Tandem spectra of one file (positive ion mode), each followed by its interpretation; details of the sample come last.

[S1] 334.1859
69.0697 ... 0.308 "C5H9+"
95.0854 ... 0.266 "C7H11+"
97.0646 ... 1.000 "C6H9O+"
99.0440 ... 0.348 "C5H7O2+"
101.0597 ... 0.321 "C5H9O2+"
111.0802 ... 0.450 "C7H11O+"
113.0594 ... 0.793 "C6H9O2+"
131.0701 ... 0.375 "C6H11O3+"
183.8303 ... 0.248
Call: The ion is C15H28NO7+. (p = 0.97). Observed at 132 s. Collision energy 30.

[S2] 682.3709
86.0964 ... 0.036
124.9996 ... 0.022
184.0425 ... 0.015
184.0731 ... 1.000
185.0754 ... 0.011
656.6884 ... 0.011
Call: Unassigned. Observed at 132 s. Collision energy 30.

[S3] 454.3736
57.0697 ... 0.300 "C4H9+"
71.0854 ... 0.671 "C5H11+"
83.0855 ... 0.207 "C6H11+"
85.1011 ... 0.669 "C6H13+"
88.1117 ... 0.195
89.0597 ... 0.521 "C4H9O2+"
104.9267 ... 0.172
133.0858 ... 1.000 "C6H13O3+"
239.1483 ... 0.208 "C10H23O6+"
258.7544 ... 0.173
Call: Ion C23H52NO7+, likely [M+NH4]+ of C23H48O7; structure open. Class: Organooxygen compounds. (p = 0.97). Observed at 132 s. Collision energy 30.
Chance of each structure for C23H48O7 [M+NH4]+: CCCCCCCCCCOCC(C)OCCOCCOCCOCCOCCO (in silico): 17%; other: 83%

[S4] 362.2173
52.9062 ... 0.313
97.0644 ... 0.629 "C6H9O+"
99.0439 ... 1.000 "C5H7O2+"
101.0599 ... 0.277 "C5H9O2+"
113.0591 ... 0.279 "C6H9O2+"
123.0812 ... 0.275 "C8H11O+"
128.9199 ... 0.242
296.1649 ... 0.246
Call: The ion is C17H32NO7+. (p = 0.97). Observed at 134 s. Collision energy 30.
Chance of each structure for C17H28O7 [M+NH4]+: [6-oxo-6-(2-prop-2-enoyloxyethoxy)hexyl] 6-hydroxyhexanoate, C=CC(=O)OCCOC(=O)CCCCCOC(=O)CCCCCO: 11%; C=CC(=O)OCCCOC(C1COC(C)(C)O1)C1COC(C)(C)O1: 4%; other: 85%

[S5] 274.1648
111.0439 ... 0.484 "C6H7O2+ (loss of C7H17NO3)"
111.0802 ... 0.362 "C7H11O+ (loss of C6H13NO4)"
113.0595 ... 0.565 "C6H9O2+ (loss of C7H15NO3)"
117.8624 ... 0.298
145.1737 ... 0.318
193.1220 ... 0.586 "C12H17O2+ (loss of CH7NO3)"
211.1328 ... 0.520 "C12H19O3+ (loss of CH5NO2)"
221.1182 ... 0.708
239.1278 ... 1.000 "C13H19O4+ (loss of H2O + NH3)"
Call: Ion C13H24NO5+, likely [M+NH4]+ of C13H20O5; structure open. (p = 0.97). Observed at 134 s. Collision energy 30.

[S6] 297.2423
109.1008 ... 0.800 "C8H13+ (loss of C10H20O3)"
123.1160 ... 1.000 "C9H15+ (loss of C9H18O3)"
137.1336 ... 0.669
148.9885 ... 0.620
262.9015 ... 0.569
269.2217 ... 0.582
279.2322 ... 0.992 "C18H31O2+ (loss of H2O)"
Call: The ion is C18H33O3+. (p = 1.00). Observed at 134 s. Collision energy 30.

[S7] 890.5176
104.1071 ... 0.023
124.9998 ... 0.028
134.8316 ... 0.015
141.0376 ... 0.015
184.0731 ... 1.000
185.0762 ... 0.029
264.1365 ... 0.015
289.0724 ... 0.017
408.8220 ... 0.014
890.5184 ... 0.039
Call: Unassigned. Observed at 135 s. Collision energy 30.

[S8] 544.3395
60.0806 ... 0.010
86.0962 ... 0.054 "C5H12N+"
104.1068 ... 0.425 "C5H14NO+"
124.9997 ... 0.018
184.0733 ... 1.000 "C5H15NO4P+"
258.1100 ... 0.013
526.3290 ... 0.056 "C28H49NO6P+ (loss of H2O)"
544.3393 ... 0.121 "precursor"
Call: [M+H]+ of LPC 20:4, C28H50NO7P (rule-based lipid annotation). Observed at 136 s. Collision energy 30.

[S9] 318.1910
97.0648 ... 0.925 "C6H9O+"
99.0440 ... 1.000 "C5H7O2+"
101.0597 ... 0.564 "C5H9O2+"
113.0596 ... 0.647 "C6H9O2+"
115.0753 ... 0.858 "C6H11O2+"
123.0804 ... 0.459 "C8H11O+ (loss of C7H17NO5)"
151.0971 ... 0.332 "C6H15O4+ (loss of C9H13NO2)"
151.1122 ... 0.370 "C10H15O+ (loss of C5H13NO5)"
157.0856 ... 0.496 "C8H13O3+ (loss of C7H15NO3)"
199.0479 ... 0.325
Call: Ion formula probably C15H28NO6+. (p = 0.87). Observed at 137 s. Collision energy 30.

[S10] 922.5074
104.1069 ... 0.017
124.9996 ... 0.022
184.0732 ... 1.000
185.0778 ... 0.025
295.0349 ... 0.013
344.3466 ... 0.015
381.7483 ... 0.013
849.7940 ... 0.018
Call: No annotation. Observed at 137 s. Collision energy 30.

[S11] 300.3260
53.9308 ... 0.048
53.9733 ... 0.051
95.0855 ... 0.059 "C7H11+"
98.0388 ... 0.051
244.2637 ... 0.092 "C15H34NO+ (loss of C4H8)"
300.3257 ... 1.000 "precursor"
Call: The ion is C19H42NO+. (p = 0.91). Observed at 137 s. Collision energy 30.

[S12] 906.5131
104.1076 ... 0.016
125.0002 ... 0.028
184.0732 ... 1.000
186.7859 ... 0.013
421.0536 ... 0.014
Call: No annotation. Observed at 137 s. Collision energy 30.

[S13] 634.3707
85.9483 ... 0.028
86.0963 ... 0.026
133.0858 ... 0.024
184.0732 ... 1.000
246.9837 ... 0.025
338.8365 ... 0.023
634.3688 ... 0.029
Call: Unknown. Observed at 137 s. Collision energy 30.

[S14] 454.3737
57.0698 ... 0.614 "C4H9+"
71.0854 ... 0.739 "C5H11+"
83.0853 ... 0.536 "C6H11+"
85.1011 ... 0.890 "C6H13+"
88.1121 ... 0.257
89.0597 ... 0.762 "C4H9O2+"
97.1007 ... 0.126 "C7H13+"
133.0861 ... 1.000 "C6H13O3+"
177.1126 ... 0.218 "C8H17O4+"
239.1483 ... 0.382 "C10H23O6+"
Call: The ion is C23H52NO7+. Class: Organooxygen compounds. (p = 0.99). Observed at 138 s. Collision energy 30.

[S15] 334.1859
57.0333 ... 0.235 "C3H5O+"
97.0646 ... 1.000 "C6H9O+"
99.0441 ... 0.227 "C5H7O2+"
101.0595 ... 0.514 "C5H9O2+"
109.0656 ... 0.225
111.0806 ... 0.353 "C7H11O+"
113.0595 ... 0.409 "C6H9O2+"
115.0757 ... 0.222 "C6H11O2+"
131.0705 ... 0.331 "C6H11O3+"
169.0865 ... 0.236 "C9H13O3+ (loss of C6H15NO4)"
Call: The ion is C15H28NO7+. (p = 0.97). Observed at 138 s. Collision energy 30.

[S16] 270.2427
62.0599 ... 1.000 "C2H8NO+"
101.9983 ... 0.238
121.0197 ... 0.208
144.0654 ... 0.229
Call: The ion is C16H32NO2+. (p = 0.96). Observed at 138 s. Collision energy 30.

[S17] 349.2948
57.0699 ... 0.901 "C4H9+"
71.0850 ... 1.000 "C5H11+"
83.0853 ... 0.503 "C6H11+"
85.1012 ... 0.795 "C6H13+"
89.0596 ... 0.327
109.1007 ... 0.241 "C8H13+"
120.0693 ... 0.231
172.0180 ... 0.218
Call: Ion C19H41O5+, likely [M+H]+ of C19H40O5; structure open. (p = 0.94). Observed at 139 s. Collision energy 30.

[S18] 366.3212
57.0697 ... 0.554 "C4H9+"
71.0855 ... 0.692 "C5H11+"
83.0856 ... 0.383 "C6H11+"
85.1010 ... 1.000 "C6H13+"
89.0595 ... 0.239
97.1002 ... 0.167 "C7H13+"
133.0860 ... 0.241
151.0964 ... 0.348 "C6H15O4+"
184.0730 ... 0.283
Call: Ion C19H44NO5+, likely [M+NH4]+ of C19H40O5; structure open. Class: Organooxygen compounds. (p = 0.97). Observed at 139 s. Collision energy 30.
Chance of each structure for C19H40O5 [M+NH4]+: 2-[2-[2-(2-undecoxyethoxy)ethoxy]ethoxy]ethanol, CCCCCCCCCCCOCCOCCOCCOCCO: 11%; CCCCCCCCCCOCC(C)OCCOCCOCCO (in silico): 6%; 2-[2-[2-[2-(3-methyldecoxy)ethoxy]ethoxy]ethoxy]ethanol, CCCCCCCC(C)CCOCCOCCOCCOCCO: 5%; 2-[2-[2-[2-(4-methyldecoxy)ethoxy]ethoxy]ethoxy]ethanol, CCCCCCC(C)CCCOCCOCCOCCOCCO: 4%; other: 74%

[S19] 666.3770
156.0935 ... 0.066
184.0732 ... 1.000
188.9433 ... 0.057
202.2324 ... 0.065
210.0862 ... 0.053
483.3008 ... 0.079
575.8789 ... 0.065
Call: No annotation. Observed at 139 s. Collision energy 30.

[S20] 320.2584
62.0599 ... 1.000 "C2H8NO+"
97.0645 ... 0.848 "C6H9O+"
113.0596 ... 0.591 "C6H9O2+"
271.7895 ... 0.350
Call: The ion is C20H34NO2+. (p = 0.91). Observed at 140 s. Collision energy 30.

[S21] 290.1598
59.0490 ... 0.150 "C3H7O+"
101.0599 ... 0.186 "C5H9O2+ (loss of C8H15NO4)"
127.0747 ... 0.237 "C7H11O2+ (loss of C6H13NO4)"
167.1067 ... 0.174 "C10H15O2+ (loss of C3H9NO4)"
169.0859 ... 1.000 "C9H13O3+ (loss of C4H11NO3)"
227.1276 ... 0.376 "C12H19O4+ (loss of CH5NO2)"
Call: Ion C13H24NO6+, likely [M+NH4]+ of C13H20O6; structure open. (p = 0.85). Observed at 140 s. Collision energy 30.

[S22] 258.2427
62.0566 ... 0.207
62.0596 ... 1.000 "C2H8NO+ (loss of C13H24O)"
113.0597 ... 0.341 "C6H9O2+ (loss of C9H23N)"
141.8534 ... 0.230
188.0670 ... 0.204
239.1763 ... 0.215
Call: NAE 13:0, C15H31NO2, [M+H]+; N-acylethanolamine by its class-specific fragments. Observed at 140 s. Collision energy 30.

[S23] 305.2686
57.0700 ... 0.549 "C4H9+"
71.0854 ... 0.942 "C5H11+"
83.0856 ... 0.431 "C6H11+"
85.1010 ... 1.000 "C6H13+"
89.0591 ... 0.282
Call: Ion C17H37O4+, likely [M+H]+ of C17H36O4; structure open. Class: Organooxygen compounds. (p = 0.99). Observed at 140 s. Collision energy 30.
Chance of each structure for C17H36O4 [M+H]+: 2-[2-(2-undecoxyethoxy)ethoxy]ethanol, CCCCCCCCCCCOCCOCCOCCO: 17%; 2-[2-[2-(8-methyldecoxy)ethoxy]ethoxy]ethanol, CCC(C)CCCCCCCOCCOCCOCCO: 13%; other: 70%

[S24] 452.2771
95.0475 ... 0.129
99.0437 ... 0.146 "C5H7O2+"
123.1185 ... 0.142
133.0862 ... 0.230 "C6H13O3+"
210.1472 ... 0.119
311.2577 ... 1.000 "C19H35O3+ (loss of C2H8NO4P)"
315.8747 ... 0.132
Call: [M+H]+ of LPE 16:1, C21H42NO7P (rule-based lipid annotation). Observed at 141 s. Collision energy 30.

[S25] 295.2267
109.1014 ... 0.586 "C8H13+ (loss of C10H18O3)"
123.1168 ... 1.000 "C9H15+ (loss of C9H16O3)"
137.0968 ... 0.595 "C9H13O+ (loss of C9H18O2)"
221.9125 ... 0.478
Call: The ion is C18H31O3+. (p = 0.93). Observed at 142 s. Collision energy 30.

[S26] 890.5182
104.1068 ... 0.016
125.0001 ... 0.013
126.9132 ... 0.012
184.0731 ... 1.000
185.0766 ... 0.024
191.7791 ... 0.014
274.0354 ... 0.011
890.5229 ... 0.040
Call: No annotation. Observed at 142 s. Collision energy 30.

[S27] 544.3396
60.0807 ... 0.013
86.0963 ... 0.069 "C5H12N+"
104.1068 ... 0.637 "C5H14NO+"
124.9995 ... 0.026
184.0733 ... 1.000 "C5H15NO4P+"
258.1101 ... 0.022
526.3287 ... 0.086 "C28H49NO6P+ (loss of H2O)"
544.3394 ... 0.174 "precursor"
Call: Level 3: LPC 20:4 | C28H50NO7P | [M+H]+. Observed at 143 s. Collision energy 30.

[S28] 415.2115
119.0853 ... 1.000 "C9H11+"
184.0735 ... 0.125 "C9H12O4+•"
193.9347 ... 0.053
Call: The ion is C24H31O6+. (p = 1.00). Observed at 143 s. Collision energy 30.
Chance of each structure: Schizandrin, COc1cc2c(c(OC)c1OC)-c1c(cc(OC)c(OC)c1OC)CC(C)(O)C(C)C2 as [M+H-H2O]+: 26%; CCc1ccc(C2OC3COC(c4ccc(CC)cc4)OC3C(C(O)CO)O2)cc1 as [M+H]+: 4%; other: 70%

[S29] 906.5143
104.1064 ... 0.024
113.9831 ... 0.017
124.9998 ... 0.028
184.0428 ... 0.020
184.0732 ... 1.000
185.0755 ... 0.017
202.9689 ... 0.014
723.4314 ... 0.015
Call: Not annotated. Observed at 143 s. Collision energy 30.

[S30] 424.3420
60.0809 ... 0.113 "C3H10N+"
69.0698 ... 0.101 "C5H9+"
83.0859 ... 0.072 "C6H11+"
85.0282 ... 0.699 "C4H5O2+"
325.9749 ... 0.084
407.1410 ... 0.088
412.8898 ... 0.065
424.3415 ... 1.000 "precursor"
Call: The ion is C25H46NO4+. Class: Fatty Acyls. (p = 1.00). Observed at 144 s. Collision energy 30.

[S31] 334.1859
85.8881 ... 0.248
97.0648 ... 1.000 "C6H9O+"
99.0437 ... 0.519 "C5H7O2+"
101.0599 ... 0.667 "C5H9O2+"
109.0644 ... 0.323 "C7H9O+"
111.0798 ... 0.396 "C7H11O+"
113.0598 ... 0.639 "C6H9O2+"
115.0755 ... 0.315 "C6H11O2+"
123.0804 ... 0.272 "C8H11O+"
131.0709 ... 0.331 "C6H11O3+"
Call: The ion is C15H28NO7+. (p = 0.97). Observed at 144 s. Collision energy 30.

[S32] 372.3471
81.0698 ... 0.487 "C6H9+"
83.0852 ... 0.492 "C6H11+"
88.1118 ... 1.000 "C5H14N+"
97.1013 ... 0.784 "C7H13+"
109.1011 ... 0.418 "C8H13+"
111.1166 ... 0.376 "C8H15+"
165.1286 ... 0.386
284.9556 ... 0.400
319.2948 ... 0.468
336.3311 ... 0.500
Call: The ion is C22H46NO3+. (p = 0.99). Observed at 144 s. Collision energy 30.

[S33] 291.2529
89.0596 ... 1.000
151.0967 ... 0.485 "C6H15O4+ (loss of C10H20)"
167.0112 ... 0.361
255.9517 ... 0.405
Call: The ion is C16H35O4+. Class: Organooxygen compounds. (p = 0.96). Observed at 145 s. Collision energy 30.
Chance of each structure for C16H34O4 [M+H]+: 2-[2-(2-decoxyethoxy)ethoxy]ethanol, CCCCCCCCCCOCCOCCOCCO: 18%; other: 82%

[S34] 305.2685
52.0717 ... 0.067
57.0698 ... 0.772 "C4H9+"
64.9564 ... 0.064
71.0854 ... 1.000 "C5H11+"
83.0853 ... 0.311 "C6H11+"
85.1010 ... 0.889 "C6H13+"
89.0596 ... 0.192
99.1170 ... 0.080 "C7H15+"
107.0701 ... 0.145 "C4H11O3+ (loss of C13H26O)"
Call: Ion C17H37O4+, likely [M+H]+ of C17H36O4; structure open. Class: Organooxygen compounds. (p = 0.99). Observed at 146 s. Collision energy 30.
Chance of each structure for C17H36O4 [M+H]+: 2-[2-(2-undecoxyethoxy)ethoxy]ethanol, CCCCCCCCCCCOCCOCCOCCO: 17%; 2-[2-[2-(8-methyldecoxy)ethoxy]ethoxy]ethanol, CCC(C)CCCCCCCOCCOCCOCCO: 13%; other: 70%

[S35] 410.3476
57.0697 ... 0.652 "C4H9+"
71.0854 ... 0.698 "C5H11+"
83.0854 ... 0.269 "C6H11+"
85.1011 ... 1.000 "C6H13+"
89.0592 ... 0.564
99.1169 ... 0.118 "C7H15+"
133.0858 ... 0.283
141.1635 ... 0.122 "C10H21+"
177.1122 ... 0.301
195.1231 ... 0.260 "C8H19O5+"
Call: Ion C21H48NO6+, likely [M+NH4]+ of C21H44O6; structure open. Class: Organooxygen compounds. (p = 0.97). Observed at 147 s. Collision energy 30.
Chance of each structure for C21H44O6 [M+NH4]+: CCCCCCCCCCOCC(C)OCCOCCOCCOCCO (in silico): 9%; CCCCCCCCCCOCCCOCCOCCOCCOCCO (in silico): 5%; other: 86%

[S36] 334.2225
55.9271 ... 0.279
69.0699 ... 0.292 "C5H9+"
95.0852 ... 0.360 "C7H11+"
97.0647 ... 1.000 "C6H9O+"
99.0441 ... 0.323 "C5H7O2+"
101.0592 ... 0.537 "C5H9O2+"
113.0595 ... 0.447 "C6H9O2+"
115.0752 ... 0.459 "C6H11O2+"
123.1158 ... 0.365 "C9H15+"
309.0852 ... 0.263
Call: The ion is C16H32NO6+. (p = 0.92). Observed at 147 s. Collision energy 30.

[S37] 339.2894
83.0849 ... 0.827 "C6H11+"
109.1010 ... 1.000 "C8H13+"
123.1171 ... 0.860 "C9H15+"
163.1487 ... 0.810 "C12H19+ (loss of C9H20O3)"
194.8784 ... 0.742
Call: The ion is C21H39O3+. (p = 0.99). Observed at 148 s. Collision energy 30.

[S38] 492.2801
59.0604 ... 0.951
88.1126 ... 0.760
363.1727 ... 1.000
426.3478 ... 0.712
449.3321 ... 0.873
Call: No confident match or formula. Observed at 148 s. Collision energy 30.

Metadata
Source: Caenorhabditis elegans
Acquired on: Thermo Orbitrap ID-X Tribrid
Sample metadata: material: whole worms (day 1 adults); medium: NGM plates with OP50, 51 mM NaCl; time: day 1 adult; genotype: osm-8(dr170) ptr-23(dr180) double mutant; method: positive mode lipidomics, C18; chromatography: Reversed phase; Thermo Accucore Vanquish C18+ UHPLC (100 x 2.1mm, 1.5um)
Data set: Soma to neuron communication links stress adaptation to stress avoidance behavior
